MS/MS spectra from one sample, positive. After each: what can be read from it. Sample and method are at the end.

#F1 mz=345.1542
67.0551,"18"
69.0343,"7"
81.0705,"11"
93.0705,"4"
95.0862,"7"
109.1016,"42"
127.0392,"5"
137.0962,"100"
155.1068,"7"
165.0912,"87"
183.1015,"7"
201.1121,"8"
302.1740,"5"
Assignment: Composition C16H25O8+; not identified further. Confidence 0.98. CE 27.5.
Peak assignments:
m/z 201.1121 C10H17O4+ loss of C6H8O4
m/z 183.1015 C10H15O3+ loss of C6H10O5
m/z 165.0912 C10H13O2+ loss of C6H12O6
m/z 155.1068 C9H15O2+ loss of C7H10O6
m/z 137.0962 C9H13O+
m/z 127.0392 C6H7O3+
m/z 109.1016 C8H13+
m/z 95.0862 C7H11+
m/z 93.0705 C7H9+
m/z 81.0705 C6H9+
m/z 69.0343 C4H5O+
m/z 67.0551 C5H7+

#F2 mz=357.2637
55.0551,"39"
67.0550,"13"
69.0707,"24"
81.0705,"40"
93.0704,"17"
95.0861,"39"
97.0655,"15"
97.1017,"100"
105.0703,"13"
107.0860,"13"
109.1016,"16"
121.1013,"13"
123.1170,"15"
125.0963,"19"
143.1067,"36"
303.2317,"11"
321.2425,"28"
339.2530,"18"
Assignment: Composition C20H37O5+; not identified further. Confidence 0.99. CE 27.5.
Peak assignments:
m/z 339.2530 C20H35O4+ loss of H2O
m/z 321.2425 C20H33O3+ loss of 2 H2O
m/z 143.1067 C8H15O2+
m/z 125.0963 C8H13O+
m/z 123.1170 C9H15+
m/z 121.1013 C9H13+
m/z 109.1016 C8H13+
m/z 107.0860 C8H11+
m/z 105.0703 C8H9+
m/z 97.1017 C7H13+
m/z 97.0655 C6H9O+
m/z 95.0861 C7H11+
m/z 93.0704 C7H9+
m/z 81.0705 C6H9+
m/z 69.0707 C5H9+
m/z 67.0550 C5H7+
m/z 55.0551 C4H7+

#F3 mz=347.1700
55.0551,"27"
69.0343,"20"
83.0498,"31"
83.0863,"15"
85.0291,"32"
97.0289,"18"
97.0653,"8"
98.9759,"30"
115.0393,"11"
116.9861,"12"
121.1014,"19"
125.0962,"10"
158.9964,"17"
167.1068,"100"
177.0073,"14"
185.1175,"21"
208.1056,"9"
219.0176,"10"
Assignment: Ion C16H27O8+, likely [M+H]+ of C16H26O8; structure open. Confidence 0.90. CE 27.5.
Peak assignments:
m/z 185.1175 C10H17O3+ loss of C6H10O5
m/z 167.1068 C10H15O2+ loss of C6H12O6
m/z 125.0962 C8H13O+
m/z 121.1014 C9H13+
m/z 115.0393 C5H7O3+
m/z 97.0653 C6H9O+
m/z 97.0289 C5H5O2+
m/z 85.0291 C4H5O2+
m/z 83.0863 C6H11+
m/z 83.0498 C5H7O+
m/z 69.0343 C4H5O+
m/z 55.0551 C4H7+

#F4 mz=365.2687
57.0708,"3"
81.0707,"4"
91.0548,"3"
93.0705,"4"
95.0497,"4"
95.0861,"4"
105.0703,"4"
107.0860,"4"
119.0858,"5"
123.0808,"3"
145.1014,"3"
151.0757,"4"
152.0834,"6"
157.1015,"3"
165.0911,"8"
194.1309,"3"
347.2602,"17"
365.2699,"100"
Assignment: Composition C22H37O4+; not identified further. Confidence 1.00. CE 27.5.
Peak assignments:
m/z 365.2699 C22H37O4+ precursor
m/z 347.2602 C22H35O3+ loss of H2O
m/z 194.1309 C12H18O2+•
m/z 165.0911 C10H13O2+
m/z 157.1015 C12H13+
m/z 152.0834 C9H12O2+•
m/z 151.0757 C9H11O2+
m/z 145.1014 C11H13+
m/z 123.0808 C8H11O+
m/z 119.0858 C9H11+
m/z 107.0860 C8H11+
m/z 105.0703 C8H9+
m/z 95.0861 C7H11+
m/z 95.0497 C6H7O+
m/z 93.0705 C7H9+
m/z 91.0548 C7H7+
m/z 81.0707 C6H9+
m/z 57.0708 C4H9+

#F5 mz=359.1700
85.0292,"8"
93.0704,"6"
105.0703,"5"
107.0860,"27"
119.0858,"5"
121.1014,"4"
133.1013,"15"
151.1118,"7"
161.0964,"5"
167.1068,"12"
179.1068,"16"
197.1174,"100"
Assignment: Ion C17H27O8+, likely [M+H]+ of C17H26O8; structure open. Confidence 0.99. CE 27.5.
Peak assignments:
m/z 197.1174 C11H17O3+ loss of C6H10O5
m/z 179.1068 C11H15O2+ loss of C6H12O6
m/z 167.1068 C10H15O2+ loss of C7H12O6
m/z 161.0964 C11H13O+ loss of C6H14O7
m/z 151.1118 C10H15O+
m/z 133.1013 C10H13+
m/z 121.1014 C9H13+
m/z 119.0858 C9H11+
m/z 107.0860 C8H11+
m/z 105.0703 C8H9+
m/z 93.0704 C7H9+
m/z 85.0292 C4H5O2+

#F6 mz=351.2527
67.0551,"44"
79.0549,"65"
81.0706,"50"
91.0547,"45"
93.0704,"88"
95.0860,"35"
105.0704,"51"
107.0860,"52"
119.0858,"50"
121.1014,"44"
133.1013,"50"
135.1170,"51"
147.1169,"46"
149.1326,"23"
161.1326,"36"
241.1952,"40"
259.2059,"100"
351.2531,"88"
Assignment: Composition C21H35O4+; not identified further. Confidence 1.00. CE 27.5.
Peak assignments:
m/z 351.2531 C21H35O4+ precursor
m/z 259.2059 C18H27O+ loss of C3H8O3
m/z 241.1952 C18H25+ loss of C3H10O4
m/z 161.1326 C12H17+ loss of C9H18O4
m/z 149.1326 C11H17+
m/z 147.1169 C11H15+
m/z 135.1170 C10H15+
m/z 133.1013 C10H13+
m/z 121.1014 C9H13+
m/z 119.0858 C9H11+
m/z 107.0860 C8H11+
m/z 105.0704 C8H9+
m/z 95.0860 C7H11+
m/z 93.0704 C7H9+
m/z 91.0547 C7H7+
m/z 81.0706 C6H9+
m/z 79.0549 C6H7+
m/z 67.0551 C5H7+

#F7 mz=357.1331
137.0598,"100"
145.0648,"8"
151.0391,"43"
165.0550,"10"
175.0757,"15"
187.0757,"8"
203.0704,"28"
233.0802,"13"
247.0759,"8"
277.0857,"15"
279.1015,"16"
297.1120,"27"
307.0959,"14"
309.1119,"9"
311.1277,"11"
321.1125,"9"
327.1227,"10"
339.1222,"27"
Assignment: Composition C20H21O6+; not identified further. Confidence 1.00. CE 27.5.
Ranked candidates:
27% Pluviatilol, COc1cc(C2OCC3C(c4ccc5c(c4)OCO5)OCC23)ccc1O as [M+H]+
23% 6-hydroxypinoresinol, COc1cc(C2OCC3C2COC3(O)c2ccc(O)c(OC)c2)ccc1O as [M+H-H2O]+
9% 4alpha-hydroxypinoresinol, COc1cc(C2OC(O)C3C(c4ccc(O)c(OC)c4)OCC23)ccc1O as [M+H-H2O]+
4% COc1cc(C2OCC3C2=COC3c2ccc(O)c(OC)c2)ccc1O as [M+H]+ (in silico)
37% not listed
Peak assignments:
m/z 327.1227 C19H19O5+ loss of CH2O
m/z 321.1125 C20H17O4+ loss of 2 H2O
m/z 311.1277 C19H19O4+ loss of CH2O2
m/z 279.1015 C18H15O3+ loss of C2H6O3
m/z 247.0759 C17H11O2+ loss of C3H10O4
m/z 203.0704 C12H11O3+ loss of C8H10O3
m/z 187.0757 C12H11O2+ loss of C8H10O4
m/z 175.0757 C11H11O2+ loss of C9H10O4
m/z 165.0550 C9H9O3+ loss of C11H12O3
m/z 151.0391 C8H7O3+
m/z 145.0648 C10H9O+
m/z 137.0598 C8H9O2+

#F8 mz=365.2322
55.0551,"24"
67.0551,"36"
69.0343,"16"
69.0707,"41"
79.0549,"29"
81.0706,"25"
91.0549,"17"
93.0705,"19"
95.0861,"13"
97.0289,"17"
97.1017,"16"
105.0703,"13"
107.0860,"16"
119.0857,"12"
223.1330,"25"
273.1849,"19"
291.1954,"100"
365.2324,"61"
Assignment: Composition C21H33O5+; not identified further. Confidence 0.99. CE 27.5.
Peak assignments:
m/z 365.2324 C21H33O5+ precursor
m/z 291.1954 C18H27O3+ loss of C3H6O2
m/z 273.1849 C18H25O2+ loss of C3H8O3
m/z 223.1330 C13H19O3+ loss of C8H14O2
m/z 119.0857 C9H11+
m/z 107.0860 C8H11+
m/z 105.0703 C8H9+
m/z 97.1017 C7H13+
m/z 97.0289 C5H5O2+
m/z 95.0861 C7H11+
m/z 93.0705 C7H9+
m/z 91.0549 C7H7+
m/z 81.0706 C6H9+
m/z 79.0549 C6H7+
m/z 69.0707 C5H9+
m/z 69.0343 C4H5O+
m/z 67.0551 C5H7+
m/z 55.0551 C4H7+

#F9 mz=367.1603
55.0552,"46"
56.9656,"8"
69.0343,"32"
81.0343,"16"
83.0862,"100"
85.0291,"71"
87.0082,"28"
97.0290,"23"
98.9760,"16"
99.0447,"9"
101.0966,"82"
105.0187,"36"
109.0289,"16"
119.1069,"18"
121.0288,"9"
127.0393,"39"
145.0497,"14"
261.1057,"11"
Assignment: Ion C15H27O10+, likely [M+H]+ of C15H26O10; structure open. Likely class: Fatty Acyls. Confidence 0.97. CE 27.5.
Peak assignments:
m/z 145.0497 C6H9O4+
m/z 127.0393 C6H7O3+
m/z 121.0288 C7H5O2+
m/z 119.1069 C6H15O2+
m/z 109.0289 C6H5O2+
m/z 105.0187 C3H5O4+
m/z 101.0966 C6H13O+
m/z 99.0447 C5H7O2+
m/z 97.0290 C5H5O2+
m/z 87.0082 C3H3O3+
m/z 85.0291 C4H5O2+
m/z 83.0862 C6H11+
m/z 81.0343 C5H5O+
m/z 69.0343 C4H5O+
m/z 55.0552 C4H7+

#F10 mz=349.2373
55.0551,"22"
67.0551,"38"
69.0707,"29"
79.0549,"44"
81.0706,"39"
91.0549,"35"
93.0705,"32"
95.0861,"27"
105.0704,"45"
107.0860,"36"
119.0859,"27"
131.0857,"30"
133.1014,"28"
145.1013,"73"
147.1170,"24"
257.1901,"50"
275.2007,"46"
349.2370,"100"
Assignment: Composition C21H33O4+; not identified further. Confidence 1.00. CE 27.5.
Ranked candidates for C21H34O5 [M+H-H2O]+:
38% CCC=CCC1C(=O)C=CC1CCCCCCCC(=O)OCC(O)CO
62% not listed
Peak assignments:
m/z 349.2370 C21H33O4+ precursor
m/z 275.2007 C18H27O2+ loss of C3H6O2
m/z 257.1901 C18H25O+ loss of C3H8O3
m/z 147.1170 C11H15+
m/z 145.1013 C11H13+
m/z 133.1014 C10H13+
m/z 131.0857 C10H11+
m/z 119.0859 C9H11+
m/z 107.0860 C8H11+
m/z 105.0704 C8H9+
m/z 95.0861 C7H11+
m/z 93.0705 C7H9+
m/z 91.0549 C7H7+
m/z 81.0706 C6H9+
m/z 79.0549 C6H7+
m/z 69.0707 C5H9+
m/z 67.0551 C5H7+
m/z 55.0551 C4H7+

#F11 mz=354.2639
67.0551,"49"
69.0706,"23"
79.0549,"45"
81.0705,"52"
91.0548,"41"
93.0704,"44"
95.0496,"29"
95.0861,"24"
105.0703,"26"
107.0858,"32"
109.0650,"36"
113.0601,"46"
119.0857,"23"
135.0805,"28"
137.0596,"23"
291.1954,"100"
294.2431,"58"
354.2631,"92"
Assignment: Composition C20H36NO4+; not identified further. Confidence 1.00. CE 27.5.
Peak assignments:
m/z 354.2631 C20H36NO4+ precursor
m/z 294.2431 C18H32NO2+ loss of C2H4O2
m/z 291.1954 C18H27O3+ loss of C2H9NO
m/z 137.0596 C8H9O2+
m/z 135.0805 C9H11O+
m/z 119.0857 C9H11+
m/z 113.0601 C6H9O2+
m/z 109.0650 C7H9O+
m/z 107.0858 C8H11+
m/z 105.0703 C8H9+
m/z 95.0861 C7H11+
m/z 95.0496 C6H7O+
m/z 93.0704 C7H9+
m/z 91.0548 C7H7+
m/z 81.0705 C6H9+
m/z 79.0549 C6H7+
m/z 69.0706 C5H9+
m/z 67.0551 C5H7+

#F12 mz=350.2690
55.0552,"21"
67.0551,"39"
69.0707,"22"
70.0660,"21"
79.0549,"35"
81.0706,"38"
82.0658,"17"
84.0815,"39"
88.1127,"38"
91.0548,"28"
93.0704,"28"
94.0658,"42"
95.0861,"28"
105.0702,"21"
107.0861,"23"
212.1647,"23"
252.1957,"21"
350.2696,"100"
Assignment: Composition C21H36NO3+; not identified further. Confidence 0.99. CE 27.5.
Peak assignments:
m/z 350.2696 C21H36NO3+ precursor
m/z 252.1957 C15H26NO2+ loss of C6H10O
m/z 212.1647 C12H22NO2+ loss of C9H14O
m/z 107.0861 C8H11+
m/z 105.0702 C8H9+
m/z 95.0861 C7H11+
m/z 94.0658 C6H8N+
m/z 93.0704 C7H9+
m/z 91.0548 C7H7+
m/z 88.1127 C5H14N+
m/z 84.0815 C5H10N+
m/z 82.0658 C5H8N+
m/z 81.0706 C6H9+
m/z 79.0549 C6H7+
m/z 70.0660 C4H8N+
m/z 69.0707 C5H9+
m/z 67.0551 C5H7+
m/z 55.0552 C4H7+

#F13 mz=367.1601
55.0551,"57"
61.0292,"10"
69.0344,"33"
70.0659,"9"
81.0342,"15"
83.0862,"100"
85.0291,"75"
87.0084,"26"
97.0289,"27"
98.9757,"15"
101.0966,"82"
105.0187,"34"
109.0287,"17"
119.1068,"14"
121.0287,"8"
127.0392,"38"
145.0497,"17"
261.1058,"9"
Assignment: Ion C15H27O10+, likely [M+H]+ of C15H26O10; structure open. Likely class: Fatty Acyls. Confidence 0.97. CE 27.5.
Peak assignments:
m/z 145.0497 C6H9O4+
m/z 127.0392 C6H7O3+
m/z 121.0287 C7H5O2+
m/z 119.1068 C6H15O2+
m/z 109.0287 C6H5O2+
m/z 105.0187 C3H5O4+
m/z 101.0966 C6H13O+
m/z 97.0289 C5H5O2+
m/z 87.0084 C3H3O3+
m/z 85.0291 C4H5O2+
m/z 83.0862 C6H11+
m/z 81.0342 C5H5O+
m/z 69.0344 C4H5O+
m/z 61.0292 C2H5O2+
m/z 55.0551 C4H7+

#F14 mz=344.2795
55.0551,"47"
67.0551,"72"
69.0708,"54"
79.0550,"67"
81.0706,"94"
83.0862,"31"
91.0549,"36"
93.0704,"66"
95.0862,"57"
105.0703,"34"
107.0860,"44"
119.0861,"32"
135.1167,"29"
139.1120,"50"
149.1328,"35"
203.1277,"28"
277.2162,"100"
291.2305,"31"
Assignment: Ion C19H38NO4+, likely [M+NH4]+ of C19H34O4; structure open. Confidence 0.96. CE 27.5.
Peak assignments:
m/z 277.2162 C18H29O2+ loss of CH9NO2
m/z 203.1277 C10H19O4+ loss of C9H19N
m/z 149.1328 C11H17+ loss of C8H21NO4
m/z 139.1120 C9H15O+
m/z 135.1167 C10H15+
m/z 119.0861 C9H11+
m/z 107.0860 C8H11+
m/z 105.0703 C8H9+
m/z 95.0862 C7H11+
m/z 93.0704 C7H9+
m/z 91.0549 C7H7+
m/z 83.0862 C6H11+
m/z 81.0706 C6H9+
m/z 79.0550 C6H7+
m/z 69.0708 C5H9+
m/z 67.0551 C5H7+
m/z 55.0551 C4H7+

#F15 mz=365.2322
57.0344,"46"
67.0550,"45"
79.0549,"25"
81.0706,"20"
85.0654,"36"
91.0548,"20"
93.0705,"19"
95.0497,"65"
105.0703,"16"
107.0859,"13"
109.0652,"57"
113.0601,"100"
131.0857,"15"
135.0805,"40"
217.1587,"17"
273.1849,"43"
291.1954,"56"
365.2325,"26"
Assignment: Composition C21H33O5+; not identified further. Confidence 0.99. CE 27.5.
Peak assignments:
m/z 365.2325 C21H33O5+ precursor
m/z 291.1954 C18H27O3+ loss of C3H6O2
m/z 273.1849 C18H25O2+ loss of C3H8O3
m/z 217.1587 C15H21O+ loss of C6H12O4
m/z 135.0805 C9H11O+
m/z 131.0857 C10H11+
m/z 113.0601 C6H9O2+
m/z 109.0652 C7H9O+
m/z 107.0859 C8H11+
m/z 105.0703 C8H9+
m/z 95.0497 C6H7O+
m/z 93.0705 C7H9+
m/z 91.0548 C7H7+
m/z 85.0654 C5H9O+
m/z 81.0706 C6H9+
m/z 79.0549 C6H7+
m/z 67.0550 C5H7+
m/z 57.0344 C3H5O+

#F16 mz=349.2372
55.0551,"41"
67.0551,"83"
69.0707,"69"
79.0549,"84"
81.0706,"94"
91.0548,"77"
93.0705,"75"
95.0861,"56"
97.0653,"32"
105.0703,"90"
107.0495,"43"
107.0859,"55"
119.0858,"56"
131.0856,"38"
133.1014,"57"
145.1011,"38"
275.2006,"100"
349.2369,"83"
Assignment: Composition C21H33O4+; not identified further. Confidence 1.00. CE 27.5.
Ranked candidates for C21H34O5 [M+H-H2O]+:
38% CCC=CCC1C(=O)C=CC1CCCCCCCC(=O)OCC(O)CO
62% not listed
Peak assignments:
m/z 349.2369 C21H33O4+ precursor
m/z 275.2006 C18H27O2+ loss of C3H6O2
m/z 145.1011 C11H13+
m/z 133.1014 C10H13+
m/z 131.0856 C10H11+
m/z 119.0858 C9H11+
m/z 107.0859 C8H11+
m/z 107.0495 C7H7O+
m/z 105.0703 C8H9+
m/z 97.0653 C6H9O+
m/z 95.0861 C7H11+
m/z 93.0705 C7H9+
m/z 91.0548 C7H7+
m/z 81.0706 C6H9+
m/z 79.0549 C6H7+
m/z 69.0707 C5H9+
m/z 67.0551 C5H7+
m/z 55.0551 C4H7+

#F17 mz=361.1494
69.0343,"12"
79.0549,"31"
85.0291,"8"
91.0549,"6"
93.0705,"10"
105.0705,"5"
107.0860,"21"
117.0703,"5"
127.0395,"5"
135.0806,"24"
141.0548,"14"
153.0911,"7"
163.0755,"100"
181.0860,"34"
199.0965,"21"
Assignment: Ion C16H25O9+, likely [M+H]+ of C16H24O9; structure open. Likely class: Prenol lipids. Confidence 0.96. CE 27.5.
Peak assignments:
m/z 199.0965 C10H15O4+ loss of C6H10O5
m/z 181.0860 C10H13O3+ loss of C6H12O6
m/z 163.0755 C10H11O2+ loss of C6H14O7
m/z 153.0911 C9H13O2+
m/z 141.0548 C7H9O3+
m/z 135.0806 C9H11O+
m/z 127.0395 C6H7O3+
m/z 117.0703 C9H9+
m/z 107.0860 C8H11+
m/z 105.0705 C8H9+
m/z 93.0705 C7H9+
m/z 91.0549 C7H7+
m/z 85.0291 C4H5O2+
m/z 79.0549 C6H7+
m/z 69.0343 C4H5O+

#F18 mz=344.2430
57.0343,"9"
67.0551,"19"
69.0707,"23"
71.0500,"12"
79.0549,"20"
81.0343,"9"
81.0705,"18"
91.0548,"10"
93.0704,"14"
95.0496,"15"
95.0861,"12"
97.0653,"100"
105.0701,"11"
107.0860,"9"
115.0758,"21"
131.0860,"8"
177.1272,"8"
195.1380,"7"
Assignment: Ion C18H34NO5+, likely [M+NH4]+ of C18H30O5; structure open. Confidence 0.97. CE 27.5.
Peak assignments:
m/z 195.1380 C12H19O2+ loss of C6H15NO3
m/z 177.1272 C12H17O+ loss of C6H17NO4
m/z 131.0860 C10H11+
m/z 115.0758 C6H11O2+
m/z 107.0860 C8H11+
m/z 105.0701 C8H9+
m/z 97.0653 C6H9O+
m/z 95.0861 C7H11+
m/z 95.0496 C6H7O+
m/z 93.0704 C7H9+
m/z 91.0548 C7H7+
m/z 81.0705 C6H9+
m/z 81.0343 C5H5O+
m/z 79.0549 C6H7+
m/z 71.0500 C4H7O+
m/z 69.0707 C5H9+
m/z 67.0551 C5H7+
m/z 57.0343 C3H5O+

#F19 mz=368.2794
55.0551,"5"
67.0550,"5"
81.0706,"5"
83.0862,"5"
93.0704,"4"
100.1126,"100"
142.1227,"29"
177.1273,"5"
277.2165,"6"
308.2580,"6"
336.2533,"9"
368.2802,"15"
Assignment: Formula only (level 4): ion C21H38NO4+; adduct uncertain. CE 27.5.
Peak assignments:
m/z 368.2802 C21H38NO4+ precursor
m/z 336.2533 C20H34NO3+ loss of CH4O
m/z 277.2165 C18H29O2+ loss of C3H9NO2
m/z 177.1273 C12H17O+ loss of C9H21NO3
m/z 142.1227 C8H16NO+
m/z 100.1126 C6H14N+
m/z 93.0704 C7H9+
m/z 83.0862 C6H11+
m/z 81.0706 C6H9+
m/z 67.0550 C5H7+
m/z 55.0551 C4H7+

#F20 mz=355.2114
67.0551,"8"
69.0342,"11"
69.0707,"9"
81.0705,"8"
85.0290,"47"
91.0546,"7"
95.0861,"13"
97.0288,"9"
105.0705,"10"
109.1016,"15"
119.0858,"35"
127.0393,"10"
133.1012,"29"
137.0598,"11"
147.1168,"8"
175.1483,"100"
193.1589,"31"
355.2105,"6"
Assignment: Composition C19H31O6+; not identified further. Confidence 1.00. CE 27.5.
Peak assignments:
m/z 355.2105 C19H31O6+ precursor
m/z 193.1589 C13H21O+ loss of C6H10O5
m/z 175.1483 C13H19+ loss of C6H12O6
m/z 147.1168 C11H15+
m/z 137.0598 C8H9O2+
m/z 133.1012 C10H13+
m/z 127.0393 C6H7O3+
m/z 119.0858 C9H11+
m/z 109.1016 C8H13+
m/z 105.0705 C8H9+
m/z 97.0288 C5H5O2+
m/z 95.0861 C7H11+
m/z 91.0546 C7H7+
m/z 85.0290 C4H5O2+
m/z 81.0705 C6H9+
m/z 69.0707 C5H9+
m/z 69.0342 C4H5O+
m/z 67.0551 C5H7+

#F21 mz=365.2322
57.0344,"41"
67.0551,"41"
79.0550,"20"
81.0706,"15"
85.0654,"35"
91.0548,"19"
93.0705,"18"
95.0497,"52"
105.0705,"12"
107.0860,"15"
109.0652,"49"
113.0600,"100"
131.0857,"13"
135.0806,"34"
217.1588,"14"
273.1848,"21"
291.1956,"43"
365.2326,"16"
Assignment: Composition C21H33O5+; not identified further. Confidence 0.99. CE 27.5.
Peak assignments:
m/z 365.2326 C21H33O5+ precursor
m/z 291.1956 C18H27O3+ loss of C3H6O2
m/z 273.1848 C18H25O2+ loss of C3H8O3
m/z 217.1588 C15H21O+ loss of C6H12O4
m/z 135.0806 C9H11O+
m/z 131.0857 C10H11+
m/z 113.0600 C6H9O2+
m/z 109.0652 C7H9O+
m/z 107.0860 C8H11+
m/z 105.0705 C8H9+
m/z 95.0497 C6H7O+
m/z 93.0705 C7H9+
m/z 91.0548 C7H7+
m/z 85.0654 C5H9O+
m/z 81.0706 C6H9+
m/z 79.0550 C6H7+
m/z 67.0551 C5H7+
m/z 57.0344 C3H5O+

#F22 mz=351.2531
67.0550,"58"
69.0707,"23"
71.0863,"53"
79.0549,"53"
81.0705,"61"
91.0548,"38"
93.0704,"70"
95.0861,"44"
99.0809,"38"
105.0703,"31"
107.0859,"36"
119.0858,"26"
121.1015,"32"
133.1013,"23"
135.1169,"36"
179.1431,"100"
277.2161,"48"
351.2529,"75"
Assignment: Composition C21H35O4+; not identified further. Confidence 1.00. CE 27.5.
Peak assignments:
m/z 351.2529 C21H35O4+ precursor
m/z 277.2161 C18H29O2+ loss of C3H6O2
m/z 179.1431 C12H19O+ loss of C9H16O3
m/z 135.1169 C10H15+
m/z 133.1013 C10H13+
m/z 121.1015 C9H13+
m/z 119.0858 C9H11+
m/z 107.0859 C8H11+
m/z 105.0703 C8H9+
m/z 99.0809 C6H11O+
m/z 95.0861 C7H11+
m/z 93.0704 C7H9+
m/z 91.0548 C7H7+
m/z 81.0705 C6H9+
m/z 79.0549 C6H7+
m/z 71.0863 C5H11+
m/z 69.0707 C5H9+
m/z 67.0550 C5H7+

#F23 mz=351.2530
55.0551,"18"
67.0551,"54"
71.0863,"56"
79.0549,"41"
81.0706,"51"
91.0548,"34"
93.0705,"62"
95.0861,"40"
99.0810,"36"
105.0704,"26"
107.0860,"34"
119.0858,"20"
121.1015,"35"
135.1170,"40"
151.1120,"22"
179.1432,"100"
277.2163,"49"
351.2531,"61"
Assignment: Composition C21H35O4+; not identified further. Confidence 1.00. CE 27.5.
Peak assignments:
m/z 351.2531 C21H35O4+ precursor
m/z 277.2163 C18H29O2+ loss of C3H6O2
m/z 179.1432 C12H19O+ loss of C9H16O3
m/z 151.1120 C10H15O+
m/z 135.1170 C10H15+
m/z 121.1015 C9H13+
m/z 119.0858 C9H11+
m/z 107.0860 C8H11+
m/z 105.0704 C8H9+
m/z 99.0810 C6H11O+
m/z 95.0861 C7H11+
m/z 93.0705 C7H9+
m/z 91.0548 C7H7+
m/z 81.0706 C6H9+
m/z 79.0549 C6H7+
m/z 71.0863 C5H11+
m/z 67.0551 C5H7+
m/z 55.0551 C4H7+

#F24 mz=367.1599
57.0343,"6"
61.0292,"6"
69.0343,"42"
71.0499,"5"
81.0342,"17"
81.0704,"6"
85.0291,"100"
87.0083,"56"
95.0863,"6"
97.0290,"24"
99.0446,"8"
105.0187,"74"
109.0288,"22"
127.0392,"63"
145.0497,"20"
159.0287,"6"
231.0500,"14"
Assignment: Ion C15H27O10+, likely [M+H]+ of C15H26O10; structure open. Confidence 0.99. CE 27.5.
Ranked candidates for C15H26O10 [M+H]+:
15% CCCCOCCOC1OC(COC(=O)CC(=O)O)C(O)C(O)C1O (in silico)
85% not listed
Peak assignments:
m/z 159.0287 C6H7O5+
m/z 145.0497 C6H9O4+
m/z 127.0392 C6H7O3+
m/z 109.0288 C6H5O2+
m/z 105.0187 C3H5O4+
m/z 99.0446 C5H7O2+
m/z 97.0290 C5H5O2+
m/z 95.0863 C7H11+
m/z 87.0083 C3H3O3+
m/z 85.0291 C4H5O2+
m/z 81.0704 C6H9+
m/z 81.0342 C5H5O+
m/z 71.0499 C4H7O+
m/z 69.0343 C4H5O+
m/z 61.0292 C2H5O2+
m/z 57.0343 C3H5O+

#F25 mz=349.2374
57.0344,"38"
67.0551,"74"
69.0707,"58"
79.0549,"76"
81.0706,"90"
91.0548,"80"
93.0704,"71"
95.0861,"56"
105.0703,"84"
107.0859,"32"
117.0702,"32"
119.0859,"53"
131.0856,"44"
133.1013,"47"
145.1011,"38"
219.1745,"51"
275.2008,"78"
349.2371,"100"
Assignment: Composition C21H33O4+; not identified further. Confidence 1.00. CE 27.5.
Ranked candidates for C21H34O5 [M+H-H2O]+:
38% CCC=CCC1C(=O)C=CC1CCCCCCCC(=O)OCC(O)CO
62% not listed
Peak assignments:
m/z 349.2371 C21H33O4+ precursor
m/z 275.2008 C18H27O2+ loss of C3H6O2
m/z 219.1745 C15H23O+ loss of C6H10O3
m/z 145.1011 C11H13+
m/z 133.1013 C10H13+
m/z 131.0856 C10H11+
m/z 119.0859 C9H11+
m/z 117.0702 C9H9+
m/z 107.0859 C8H11+
m/z 105.0703 C8H9+
m/z 95.0861 C7H11+
m/z 93.0704 C7H9+
m/z 91.0548 C7H7+
m/z 81.0706 C6H9+
m/z 79.0549 C6H7+
m/z 69.0707 C5H9+
m/z 67.0551 C5H7+
m/z 57.0344 C3H5O+

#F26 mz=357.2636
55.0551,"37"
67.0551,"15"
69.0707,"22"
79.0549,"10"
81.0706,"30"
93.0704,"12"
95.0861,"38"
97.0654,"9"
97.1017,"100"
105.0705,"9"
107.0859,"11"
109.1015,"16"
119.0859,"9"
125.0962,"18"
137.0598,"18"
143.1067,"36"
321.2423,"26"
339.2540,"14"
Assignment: Composition C20H37O5+; not identified further. Confidence 0.99. CE 27.5.
Peak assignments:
m/z 339.2540 C20H35O4+ loss of H2O
m/z 321.2423 C20H33O3+ loss of 2 H2O
m/z 143.1067 C8H15O2+
m/z 137.0598 C8H9O2+
m/z 125.0962 C8H13O+
m/z 119.0859 C9H11+
m/z 109.1015 C8H13+
m/z 107.0859 C8H11+
m/z 105.0705 C8H9+
m/z 97.1017 C7H13+
m/z 97.0654 C6H9O+
m/z 95.0861 C7H11+
m/z 93.0704 C7H9+
m/z 81.0706 C6H9+
m/z 79.0549 C6H7+
m/z 69.0707 C5H9+
m/z 67.0551 C5H7+
m/z 55.0551 C4H7+

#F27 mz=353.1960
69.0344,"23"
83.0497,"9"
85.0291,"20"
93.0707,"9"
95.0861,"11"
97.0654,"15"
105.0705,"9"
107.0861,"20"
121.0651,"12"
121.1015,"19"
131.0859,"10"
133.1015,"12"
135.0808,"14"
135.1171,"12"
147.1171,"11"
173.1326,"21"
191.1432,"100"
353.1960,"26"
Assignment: Composition C19H29O6+; not identified further. Confidence 0.99. CE 27.5.
Peak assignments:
m/z 353.1960 C19H29O6+ precursor
m/z 191.1432 C13H19O+ loss of C6H10O5
m/z 173.1326 C13H17+ loss of C6H12O6
m/z 147.1171 C11H15+
m/z 135.1171 C10H15+
m/z 135.0808 C9H11O+
m/z 133.1015 C10H13+
m/z 131.0859 C10H11+
m/z 121.1015 C9H13+
m/z 121.0651 C8H9O+
m/z 107.0861 C8H11+
m/z 105.0705 C8H9+
m/z 97.0654 C6H9O+
m/z 95.0861 C7H11+
m/z 93.0707 C7H9+
m/z 85.0291 C4H5O2+
m/z 83.0497 C5H7O+
m/z 69.0344 C4H5O+

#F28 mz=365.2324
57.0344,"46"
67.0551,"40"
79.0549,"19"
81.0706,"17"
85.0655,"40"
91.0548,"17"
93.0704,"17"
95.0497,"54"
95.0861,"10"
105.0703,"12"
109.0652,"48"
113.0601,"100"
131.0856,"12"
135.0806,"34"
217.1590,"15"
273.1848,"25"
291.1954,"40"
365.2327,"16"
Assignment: Composition C21H33O5+; not identified further. Confidence 0.99. CE 27.5.
Peak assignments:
m/z 365.2327 C21H33O5+ precursor
m/z 291.1954 C18H27O3+ loss of C3H6O2
m/z 273.1848 C18H25O2+ loss of C3H8O3
m/z 217.1590 C15H21O+ loss of C6H12O4
m/z 135.0806 C9H11O+
m/z 131.0856 C10H11+
m/z 113.0601 C6H9O2+
m/z 109.0652 C7H9O+
m/z 105.0703 C8H9+
m/z 95.0861 C7H11+
m/z 95.0497 C6H7O+
m/z 93.0704 C7H9+
m/z 91.0548 C7H7+
m/z 85.0655 C5H9O+
m/z 81.0706 C6H9+
m/z 79.0549 C6H7+
m/z 67.0551 C5H7+
m/z 57.0344 C3H5O+

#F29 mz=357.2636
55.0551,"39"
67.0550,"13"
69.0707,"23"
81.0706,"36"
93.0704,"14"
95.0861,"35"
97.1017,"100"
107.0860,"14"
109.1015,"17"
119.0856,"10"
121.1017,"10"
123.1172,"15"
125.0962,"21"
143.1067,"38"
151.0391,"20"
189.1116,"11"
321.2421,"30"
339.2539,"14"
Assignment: Composition C20H37O5+; not identified further. Confidence 0.99. CE 27.5.
Peak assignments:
m/z 339.2539 C20H35O4+ loss of H2O
m/z 151.0391 C8H7O3+
m/z 143.1067 C8H15O2+
m/z 125.0962 C8H13O+
m/z 123.1172 C9H15+
m/z 121.1017 C9H13+
m/z 119.0856 C9H11+
m/z 109.1015 C8H13+
m/z 107.0860 C8H11+
m/z 97.1017 C7H13+
m/z 95.0861 C7H11+
m/z 93.0704 C7H9+
m/z 81.0706 C6H9+
m/z 69.0707 C5H9+
m/z 67.0550 C5H7+
m/z 55.0551 C4H7+

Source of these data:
Study organism: Boehmeria nivea
Mass spectrometer: Q Exactive
Title: Reference metabolome of Boehmeria nivea, several tissues, redundant spectra removed
